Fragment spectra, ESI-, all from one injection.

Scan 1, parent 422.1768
59.014 7 C2H3O2-
89.023 10 C3H5O3-
100.040 11 C4H6NO2-
101.026 6
113.070 7
119.032 7
157.063 100 C9H7N3-•
201.090 8
378.153 19
422.174 5 precursor
Best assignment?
Likely formula C16H29N3O10 ([M-H]-, ion C16H28N3O10-). Class: Organooxygen compounds. RT = 379 s.
Structure candidates for C16H29N3O10 [M-H]-, most likely first: CC(=O)NC1C(OC(C)C(N)C(=O)NC(C(=O)O)C(C)O)OC(CO)C(O)C1O (in silico) (16%) | CC(=O)NC1C(OC(C)C(NC(=O)C(N)C(C)O)C(=O)O)OC(CO)C(O)C1O (in silico) (5%) | something else (79%)

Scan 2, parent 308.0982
59.013 2
74.025 5
87.008 100 C3H3O3-
98.059 28
100.042 2
118.048 18
119.035 2 C4H7O4-
128.033 3
154.061 6
170.044 8
Which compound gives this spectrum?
N-acetylneuraminate, C11H19NO9, [M-H]-, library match (level 2). SMILES CC(O)=NC1C(O)CC(O)(C(=O)O)OC1C(O)C(O)CO Alternative with the same formula: Aceneuramic acid (CC(=O)NC(C(O)CC(=O)C(=O)O)C(O)C(O)C(O)CO). Class: Organic oxygen compounds > Organooxygen compounds. RT = 380 s

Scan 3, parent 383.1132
71.015 2
74.990 2
86.991 7 C3H3OS-
107.034 2
116.016 2
134.046 100
176.038 3 C6H10NO3S-
188.037 2
248.063 1
Identity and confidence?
C14H20N6O5S, seen as [M-H]-. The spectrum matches S-adenosylhomocysteine, Nc1ncnc2c1ncn2C1OC(CSCCC(N)C(=O)O)C(O)C1O (MSI level 2). RT = 380 s

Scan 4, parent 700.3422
182.026 23
399.194 23
463.205 23
584.312 45
585.260 23
585.311 100
586.298 23
656.333 34 C36H43FN7O4- (C2HF lost)
698.124 23
698.168 23
Which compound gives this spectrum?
Level 4: C38H45F2N7O4 | [M-H]-. RT = 382 s

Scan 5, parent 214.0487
78.959 100 O3P-
140.012 13 C2H7NO4P- (C3H6O2 lost)
152.996 3
Identity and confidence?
Ion formula C5H13NO6P-; adduct and structure open. Class: Glycerophospholipids. RT = 385 s

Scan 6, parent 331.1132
78.960 1
93.042 5 C3H6N2Na-
110.072 3
136.055 4
137.033 9 C4H6N2NaO2-
154.063 100
176.042 2
What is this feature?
Putatively histidine (C6H9N3O2, [2M+Na-2H]-): C(N)(Cc1cnc[nH]1)C(=O)O. Belongs to Organic acids and derivatives / Carboxylic acids and derivatives. RT = 391 s

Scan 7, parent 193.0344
41.002 22 C2HO-
44.996 22
57.036 17
59.014 99 C2H3O2-
71.014 100 C3H3O2-
72.993 93 C2HO3-
73.031 22
83.016 17
85.028 69 C4H5O2-
113.022 22
Identity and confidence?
Ion formula C6H9O7-; adduct and structure open. Class: Organooxygen compounds. RT = 392 s

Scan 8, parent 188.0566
41.999 5 CNO- cyanate
54.034 9 C3H4N-
58.029 16 C2H4NO-
59.014 24 C2H3O2- acetate or sugar cross-ring ion
74.023 6
84.044 4
100.075 13
102.057 100 C4H8NO2- (C3H2O3 lost)
126.056 4 C6H8NO2- (CH2O3 lost)
128.034 29 C5H6NO3- (piece *CC(NC(C)=O)C(=O)O)
Annotation?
N-acetyl-dl-glutamic acid, C7H11NO5, [M-H]-, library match (level 2). SMILES CC(=O)NC(CCC(=O)O)C(=O)O. RT = 397 s

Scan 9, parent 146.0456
44.999 2 CHO2-
59.016 3
71.016 5
74.024 6 C2H4NO2- glycinate
82.032 3
84.044 1
85.028 4
102.055 100 C4H8NO2- (CO2 lost)
128.037 9
What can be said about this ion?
Level 2: glutamic acid | C5H9NO4 | [M-H]- | NC(CCC(=O)O)C(=O)O Stereochemistry is not determined. Class: Organic acids and derivatives / Carboxylic acids and derivatives. RT = 399 s

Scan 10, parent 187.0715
41.999 1
58.030 12 C2H4NO-
59.015 2
70.030 2
71.017 4
72.008 1
88.040 100 C3H6NO2- (C4H5NO2 lost)
96.996 1
114.018 1
Which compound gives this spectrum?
Likely formula C7H12N2O4 ([M-H]-, ion C7H11N2O4-). Class: Carboxylic acids and derivatives. RT = 401 s

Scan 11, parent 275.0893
73.040 53 C2H5N2O-
74.025 20 C2H4NO2-
88.042 56
98.022 51
101.072 28 C4H9N2O-
102.057 24 C4H8NO2-
115.051 100 C4H7N2O2-
116.037 26 C7H4N2-•
128.036 55 C5H6NO3-
146.048 28 C8H6N2O-•
Annotation?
Ion formula C10H15N2O7-; adduct and structure open. Class: Carboxylic acids and derivatives. RT = 402 s

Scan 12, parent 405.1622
88.040 100 C3H6NO2-
96.008 3
113.037 11
124.045 3
168.029 30
179.047 5 C8H7N2O3-
185.058 24 C10H7N3O-•
196.071 24
285.121 11 C11H17N4O5-
299.084 3
Which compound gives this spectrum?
Likely formula C15H26N4O9 ([M-H]-, ion C15H25N4O9-). RT = 403 s.
Structure candidates for C15H26N4O9 [M-H]-, most likely first: CC(=O)NC1C(NC(=O)CC(N)C(=O)NC(C)C(=O)O)OC(CO)C(O)C1O (in silico) (16%) | something else (84%)

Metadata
Organism or sample type: Homo sapiens
Mass spectrometer: ABI Sciex 6600 TripleTOF
Strain: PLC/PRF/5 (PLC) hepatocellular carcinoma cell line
Material: Cultured cells
Genotype: circLARP2 knockout
Run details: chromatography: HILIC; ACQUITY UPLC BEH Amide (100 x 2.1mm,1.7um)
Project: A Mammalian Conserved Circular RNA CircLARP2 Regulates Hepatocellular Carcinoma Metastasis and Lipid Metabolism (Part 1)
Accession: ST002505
